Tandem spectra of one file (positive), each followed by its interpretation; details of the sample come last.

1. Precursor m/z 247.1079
strong (>30%): 85.0286 [C4H5O2+]
medium (5-30%): 187.0968 136.0758 [C8H10NO+] 84.0446 [C4H6NO+] 130.0500 [C5H8NO3+] 60.0813 [C3H10N+] 91.0543 [C7H7+] 86.0319
weak (<5%): 57.0704 188.1000 129.0659 188.0715 102.0550
-> Composition C13H15N2O3+; not identified further. RT = 92 s.
Possible structures (probability): Phenylacetylglutamine, NC(=O)CCC(NC(=O)Cc1ccccc1)C(=O)O as [M+H-H2O]+, p=0.30 | Antineoplaston A10, O=C1CCC(NC(=O)Cc2ccccc2)C(=O)N1 as [M+H]+, p=0.30 | O=C1CCC(NC(=O)C2=CC=CCC=C2)C(=O)N1 as [M+H]+, p=0.04 | something else, p=0.36

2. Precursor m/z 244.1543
strong (>30%): 130.0499 [C5H8NO3+] 85.0285 [C4H5O2+]
medium (5-30%): 147.0765 84.0446 [C4H6NO+] 185.0809 [C9H13O4+ (loss of C3H9N)] 69.0702 [C5H9+] 129.0659 244.1544 [C12H22NO4+ (precursor)] 114.0914 [C6H12NO+] 131.0535 226.1076 83.0494 [C5H7O+] 101.0710 97.0649 [C6H9O+] 83.0605
weak (<5%): 101.0602 60.0812 148.0802 227.1108 197.1286 180.1022 198.1123
-> acylcarnitine; CAR 5:1; C12H21NO4; [M+H]+. RT = 93 s

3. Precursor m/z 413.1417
strong (>30%): 136.0619 [C5H6N5+] 162.0412 [C6H4N5O+] 281.0990 [C10H13N6O4+] 325.0633 118.0652
medium (5-30%): 120.0656 [C4H10NO3+] 208.0057 343.0743 105.0336
weak (<5%): 326.0658 282.1020 268.0415 226.0165
-> Tentative: N6-Threonylcarbamoyladenosine (C15H20N6O8, [M+H]+), CC(O)C(NC(=O)Nc1ncnc2c1ncn2C1OC(CO)C(O)C1O)C(=O)O, or a close isomer. Class: Nucleosides, nucleotides, and analogues / Purine nucleosides. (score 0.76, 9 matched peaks). RT = 93 s

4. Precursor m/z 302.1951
strong (>30%): 85.0286 [C4H5O2+] 302.1956 [C15H28NO5+ (precursor)]
medium (5-30%): 95.0856 [C7H11+] 81.0701 [C6H9+] 123.0805 [C8H11O+] 225.1123 [C12H17O4+ (loss of C3H11NO)] 60.0813 [C3H10N+] 141.0910 [C8H13O2+] 130.0500 [C5H8NO3+] 243.1228 [C12H19O5+ (loss of C3H9N)]
weak (<5%): 137.0597 [C8H9O2+] 144.1019 84.0446 99.0805 147.0444 147.0764 167.0162 129.0658 127.0754 84.0810
-> [M+H]+ of CAR 8:1;O, C15H27NO5 (rule-based lipid annotation). RT = 91 s

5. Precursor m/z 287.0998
strong (>30%): 287.0999 [C13H16N2NaO4+ (precursor)]
medium (5-30%): 270.0734 [C13H13NNaO4+ (loss of NH3)] 123.0529 [C4H8N2NaO+] 152.0318 [C5H7NNaO3+] 151.0479 [C5H8N2NaO2+] 169.0584 [C5H10N2NaO3+]
weak (<5%): 242.0788 130.0499 85.0650 159.0416 99.0805 147.0764 241.0952 271.0767 124.0373 141.0910 95.0857 158.1176 84.0444 129.0659 123.0805 85.0286
-> Tentative: Phenylacetylglutamine (C13H16N2O4, [M+Na]+), NC(=O)CCC(NC(=O)Cc1ccccc1)C(=O)O, or a close isomer. Class: Organic acids and derivatives / Carboxylic acids and derivatives. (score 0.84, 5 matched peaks). RT = 94 s

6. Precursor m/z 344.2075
strong (>30%): 85.0286 [C4H5O2+] 344.2072 [C17H30NO6+ (precursor)]
medium (5-30%): 165.0911 [C10H13O2+] 153.0660 107.0493 [C7H7O+] 109.0649 [C7H9O+] 116.0707 [C5H10NO2+] 86.0966 [C5H12N+] 60.0813 [C3H10N+] 167.0683 57.0341 [C3H5O+] 70.0655 [C4H8N+] 281.1433 147.0806 [C10H11O+] 123.0804 [C8H11O+] 132.0446 [C8H6NO+] 119.0858 [C9H11+] 229.0644 95.0856 [C7H11+]
weak (<5%): 144.1020 [C7H14NO2+] 81.0701 [C6H9+] 137.0961 [C9H13O+]
-> acylcarnitine; CAR 10:2;O2; C17H29NO6; [M+H]+. RT = 92 s

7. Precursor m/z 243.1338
strong (>30%): 130.0499 [C5H8NO3+]
medium (5-30%): 84.0445 [C4H6NO+] 147.0765 [C5H11N2O3+ (loss of C6H8O)] 129.0659 [C5H9N2O2+] 114.0914 [C6H12NO+] 69.0702 [C5H9+] 243.1340 [C11H19N2O4+ (precursor)] 83.0606 [C4H7N2+] 101.0710 [C4H9N2O+] 226.1077 [C11H16NO4+ (loss of NH3)] 97.0649 [C6H9O+] 197.1285 [C10H17N2O2+ (loss of CH2O2)]
weak (<5%): 86.0966
-> Ion C11H19N2O4+, likely [M+H]+ of C11H18N2O4; structure open. Likely class: Carboxylic acids and derivatives. RT = 103 s

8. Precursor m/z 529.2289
strong (>30%): 130.0499 [C5H8NO3+] 265.1175 [C13H17N2O4+]
medium (5-30%): 129.0659 [C5H9N2O2+] 136.0757 [C8H10NO+] 147.0764 [C5H11N2O3+] 84.0445 [C4H6NO+] 248.0914 [C13H14NO4+] 91.0542 [C7H7+] 287.0997 [C10H15N4O6+] 247.1076 [C13H15N2O3+]
weak (<5%): 101.0710 83.0605 131.0535
-> Composition C26H33N4O8+; not identified further. Likely class: Carboxylic acids and derivatives. RT = 96 s.
Possible structures for C13H16N2O4 [2M+H]+ (probability): Phenylacetylglutamine, NC(=O)CCC(NC(=O)Cc1ccccc1)C(=O)O, p=0.30 | something else, p=0.70

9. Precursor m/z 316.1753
strong (>30%): 85.0285 [C4H5O2+] 316.1753 [C15H26NO6+ (precursor)] 137.0598 [C8H9O2+] 155.0703 [C8H11O3+]
medium (5-30%): 109.0649 [C7H9O+] 60.0812 [C3H10N+] 257.1019 [C12H17O6+ (loss of C3H9N)] 173.0809 [C8H13O4+] 81.0701 [C6H9+] 239.0915 [C12H15O5+ (loss of C3H11NO)] 127.0754 [C7H11O2+] 144.1019 [C7H14NO2+]
weak (<5%): 211.0966 86.0319 91.0543 138.0632
-> [M+H]+ of CAR 8:2;O2, C15H25NO6 (rule-based lipid annotation). RT = 98 s

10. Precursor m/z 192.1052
strong (>30%): 69.0702 [C5H9+] 175.0788 [C8H15O2S+ (loss of NH3)] 115.0754 [C6H11O2+ (loss of C2H7NS)]
medium (5-30%): 97.0648 [C6H9O+ (loss of C2H9NOS)] 61.0111 [C2H5S+] 73.0651 [C4H9O+] 87.0264 [C4H7S+]
weak (<5%): 91.0543 [C7H7+] 129.0369 176.0822 146.0600 101.0420 133.1012
-> Composition C8H18NO2S+; not identified further. RT = 107 s

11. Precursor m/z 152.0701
strong (>30%): 134.0601 [C8H8NO+ (loss of H2O)] 110.0601 [C6H8NO+ (loss of C2H2O)] 152.0706 [C8H10NO2+ (precursor)]
medium (5-30%): 135.0637 111.0442 [C6H7O2+ (loss of C2H3N)] 93.0700 [C7H9+ (loss of CHNO2)] 107.0857 105.0336 [C7H5O+ (loss of CH5NO)] 106.0652 [C7H8N+ (loss of CH2O2)] 105.0699 125.0599 [C7H9O2+ (loss of HCN)] 79.0545 [C6H7+ (loss of C2H3NO2)] 122.0601 [C7H8NO+ (loss of CH2O)] 95.0491 [C6H7O+ (loss of C2H3NO)] 123.0805 107.0492 [C7H7O+ (loss of CH3NO)] 109.0649 [C7H9O+ (loss of HNCO)] 81.0701 [C6H9+ (loss of C2HNO2)] 80.0498 [C5H6N+ (loss of C3H4O2)] 91.0542 [C7H7+ (loss of CH3NO2)] 95.0857
weak (<5%): 135.0797
-> Ion C8H10NO2+, likely [M+H]+ of C8H9NO2; structure open. RT = 90 s.
Possible structures for C8H9NO2 [M+H]+ (probability): Acetaminophen, CC(=O)Nc1ccc(O)cc1, p=0.18 | 2-Acetamidophenol, CC(=O)Nc1ccccc1O, p=0.06 | something else, p=0.76

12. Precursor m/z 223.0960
strong (>30%): 147.0441 [C9H7O2+ (loss of C3H8O2)] 149.0235 [C8H5O3+ (loss of C4H10O)]
medium (5-30%): 148.0475 163.0755 [C10H11O2+ (loss of C2H4O2)] 119.0492 [C8H7O+] 159.0807 [C11H11O+ (loss of CH2O2 + H2O)] 131.0492 [C9H7O+ (loss of C3H8O3)] 223.0937 117.0699 [C9H9+] 177.0898 91.0543 [C7H7+] 205.0842 131.0856 [C10H11+ (loss of C2H4O4)]
weak (<5%): 135.0807 [C9H11O+ (loss of C3H4O3)] 145.0651 [C10H9O+ (loss of C2H6O3)] 187.0753 [C12H11O2+ (loss of 2 H2O)] 137.0599 [C8H9O2+ (loss of C4H6O2)] 95.0856 [C7H11+] 121.0648 [C8H9O+] 105.0700 107.0491 176.0707
-> Composition C12H15O4+; not identified further. May be an in-source fragment. RT = 112 s

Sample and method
Species: Homo sapiens
MS platform: Q Exactive
This injection: extract: methanol; material: urine; clinical group: healthy; method: C18 positive ESI, Q Exactive
Dataset: Amerindians UrbanizationGradient
